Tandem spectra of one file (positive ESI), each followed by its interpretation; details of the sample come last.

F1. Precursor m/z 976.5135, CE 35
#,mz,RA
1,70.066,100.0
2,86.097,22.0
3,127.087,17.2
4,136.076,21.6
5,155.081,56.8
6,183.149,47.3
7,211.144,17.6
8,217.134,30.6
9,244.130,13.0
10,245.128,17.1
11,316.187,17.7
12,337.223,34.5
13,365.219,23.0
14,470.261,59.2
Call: Likely formula C49H69N9O12 ([M+H]+, ion C49H70N9O12+). Likely class: Carboxylic acids and derivatives.
Peaks:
  m/z 70.066 C4H8N+
  m/z 86.097 C5H12N+
  m/z 127.087 C6H11N2O+
  m/z 136.076 C8H10NO+
  m/z 155.081 C7H11N2O2+
  m/z 183.149 C10H19N2O+
  m/z 211.144 C11H19N2O2+
  m/z 217.134 C13H17N2O+
  m/z 245.128 C14H17N2O2+
  m/z 316.187 C14H26N3O5+
  m/z 365.219 C18H29N4O4+
Possible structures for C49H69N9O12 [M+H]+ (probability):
  0.11 CCC(C)C(NC(=O)C1CCCN1C(=O)CNC(=O)C1CCCN1C(=O)C(Cc1ccccc1)NC(=O)C1CCCN1C(=O)C(NC(=O)C(N)Cc1ccc(O)cc1)C(C)C)C(=O)NC(CO)C(=O)O (in silico)
  0.89 not listed

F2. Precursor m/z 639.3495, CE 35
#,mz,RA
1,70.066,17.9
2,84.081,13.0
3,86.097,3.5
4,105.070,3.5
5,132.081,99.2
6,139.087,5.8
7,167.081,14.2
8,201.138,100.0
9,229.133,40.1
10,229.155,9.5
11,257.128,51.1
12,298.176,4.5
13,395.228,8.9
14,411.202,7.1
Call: Likely formula C33H46N6O7 ([M+H]+, ion C33H47N6O7+).
Peaks:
  m/z 70.066 C4H8N+
  m/z 84.081 C5H10N+
  m/z 132.081 C9H10N+
  m/z 139.087 C7H11N2O+
  m/z 167.081 C8H11N2O2+
  m/z 201.138 C13H17N2+
  m/z 229.133 C14H17N2O+
  m/z 229.155 C11H21N2O3+
  m/z 257.128 C15H17N2O2+
  m/z 298.176 C14H24N3O4+
  m/z 395.228 C19H31N4O5+
  m/z 411.202 C22H27N4O4+

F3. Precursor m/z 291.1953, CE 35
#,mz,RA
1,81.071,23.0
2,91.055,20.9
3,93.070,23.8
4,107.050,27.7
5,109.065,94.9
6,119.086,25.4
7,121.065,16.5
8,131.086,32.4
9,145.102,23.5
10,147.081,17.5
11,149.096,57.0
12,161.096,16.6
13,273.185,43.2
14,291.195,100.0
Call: Composition C18H27O3+; not identified further.
Peaks:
  m/z 81.071 C6H9+
  m/z 91.055 C7H7+
  m/z 93.070 C7H9+
  m/z 107.050 C7H7O+
  m/z 109.065 C7H9O+
  m/z 119.086 C9H11+
  m/z 121.065 C8H9O+
  m/z 131.086 C10H11+
  m/z 145.102 C11H13+
  m/z 147.081 C10H11O+
  m/z 149.096 C10H13O+
  m/z 161.096 C11H13O+
  m/z 273.185 C18H25O2+
  m/z 291.195 C18H27O3+ (precursor)

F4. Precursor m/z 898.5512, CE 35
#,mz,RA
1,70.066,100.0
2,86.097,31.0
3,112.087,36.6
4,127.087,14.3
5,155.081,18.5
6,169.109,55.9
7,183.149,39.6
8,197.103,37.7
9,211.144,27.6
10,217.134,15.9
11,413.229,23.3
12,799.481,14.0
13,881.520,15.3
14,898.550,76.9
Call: Likely formula C44H71N11O9 ([M+H]+, ion C44H72N11O9+). Likely class: Polypeptides.
Peaks:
  m/z 70.066 C4H8N+
  m/z 86.097 C5H12N+
  m/z 112.087 C5H10N3+
  m/z 127.087 C6H11N2O+
  m/z 155.081 C7H11N2O2+
  m/z 169.109 C7H13N4O+
  m/z 183.149 C10H19N2O+
  m/z 197.103 C8H13N4O2+
  m/z 211.144 C11H19N2O2+
  m/z 217.134 C13H17N2O+
  m/z 799.481 C39H63N10O8+
  m/z 898.550 C44H72N11O9+ (precursor)
Possible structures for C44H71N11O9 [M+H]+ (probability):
  0.15 CCC(C)C(NC(=O)C1CCCN1C(=O)C(Cc1ccccc1)NC(=O)C1CCCN1C(=O)CNC(=O)C(N)CCCN=C(N)N)C(=O)NC(CC(C)C)C(=O)NC(C(=O)O)C(C)C
  0.04 CCC(C)C(NC(=O)C(NC(=O)C1CCCN1C(=O)C(Cc1ccccc1)NC(=O)C1CCCN1C(=O)CNC(=O)C(N)CCCN=C(N)N)C(C)CC)C(=O)NC(C(=O)O)C(C)C
  0.03 CC(C)CC(NC(=O)C(CC(C)C)NC(=O)C1CCCN1C(=O)C(Cc1ccccc1)NC(=O)C1CCCN1C(=O)CNC(=O)C(N)CCCN=C(N)N)C(=O)NC(C(=O)O)C(C)C (in silico)
  0.78 not listed

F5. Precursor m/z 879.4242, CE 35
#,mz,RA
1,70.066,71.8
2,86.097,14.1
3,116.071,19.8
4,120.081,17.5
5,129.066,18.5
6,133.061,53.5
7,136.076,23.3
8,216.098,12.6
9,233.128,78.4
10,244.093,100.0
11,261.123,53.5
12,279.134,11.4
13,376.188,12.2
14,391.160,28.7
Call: Composition C43H59N8O12+; not identified further.
Peaks:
  m/z 70.066 C4H8N+
  m/z 86.097 C5H12N+
  m/z 116.071 C5H10NO2+
  m/z 120.081 C8H10N+
  m/z 129.066 C5H9N2O2+
  m/z 133.061 C4H9N2O3+
  m/z 136.076 C8H10NO+
  m/z 216.098 C8H14N3O4+
  m/z 233.128 C13H17N2O2+
  m/z 244.093 C9H14N3O5+
  m/z 261.123 C14H17N2O3+
  m/z 279.134 C14H19N2O4+
  m/z 391.160 C17H27O10+

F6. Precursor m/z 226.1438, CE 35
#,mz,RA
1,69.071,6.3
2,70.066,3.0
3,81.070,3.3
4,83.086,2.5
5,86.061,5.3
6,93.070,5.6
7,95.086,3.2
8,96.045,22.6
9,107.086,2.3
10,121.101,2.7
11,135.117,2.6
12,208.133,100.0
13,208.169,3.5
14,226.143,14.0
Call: Likely formula C12H19NO3 ([M+H]+, ion C12H20NO3+).
Peaks:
  m/z 69.071 C5H9+
  m/z 86.061 C4H8NO+
  m/z 93.070 C7H9+
  m/z 96.045 C5H6NO+
  m/z 208.133 C12H18NO2+
  m/z 226.143 C12H20NO3+ (precursor)

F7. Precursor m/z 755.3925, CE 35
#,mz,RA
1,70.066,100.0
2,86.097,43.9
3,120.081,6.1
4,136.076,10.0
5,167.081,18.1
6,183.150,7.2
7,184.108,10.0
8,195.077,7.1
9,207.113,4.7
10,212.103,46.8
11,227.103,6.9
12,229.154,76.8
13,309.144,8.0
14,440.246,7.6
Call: Likely formula C33H54N8O12 ([M+H]+, ion C33H55N8O12+).
Peaks:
  m/z 70.066 C4H8N+
  m/z 86.097 C5H12N+
  m/z 120.081 C8H10N+
  m/z 136.076 C8H10NO+
  m/z 167.081 C8H11N2O2+
  m/z 183.150 C10H19N2O+
  m/z 184.108 C8H14N3O2+
  m/z 195.077 C9H11N2O3+
  m/z 207.113 C11H15N2O2+
  m/z 212.103 C9H14N3O3+
  m/z 227.103 C10H15N2O4+
  m/z 229.154 C11H21N2O3+
  m/z 309.144 C15H21N2O5+
  m/z 440.246 C15H34N7O8+
Possible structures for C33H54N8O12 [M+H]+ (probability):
  0.10 CCC(C)C(NC(=O)C1CCCN1C(=O)C(CC(N)=O)NC(=O)C1CCCN1C(=O)C(NC(=O)C(CC(=O)O)NC(=O)C(N)CO)C(C)CC)C(=O)O (in silico)
  0.90 not listed

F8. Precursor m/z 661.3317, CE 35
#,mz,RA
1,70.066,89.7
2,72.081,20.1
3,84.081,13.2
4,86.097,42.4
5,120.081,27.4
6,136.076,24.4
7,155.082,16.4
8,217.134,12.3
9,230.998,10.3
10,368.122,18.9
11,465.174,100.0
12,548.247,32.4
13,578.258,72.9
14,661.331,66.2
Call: Likely formula C33H46N6O7 ([M+Na]+, ion C33H46N6NaO7+). Another ion of the same compound would help confirm this.
Peaks:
  m/z 70.066 C4H8N+
  m/z 72.081 C4H10N+
  m/z 84.081 C5H10N+
  m/z 86.097 C5H12N+
  m/z 120.081 C8H10N+
  m/z 136.076 C8H10NO+
  m/z 155.082 C7H11N2O2+
  m/z 217.134 C13H17N2O+
  m/z 368.122 C17H19N3NaO5+
  m/z 465.174 C22H26N4NaO6+
  m/z 548.247 C27H35N5NaO6+
  m/z 661.331 C33H46N6NaO7+ (precursor)
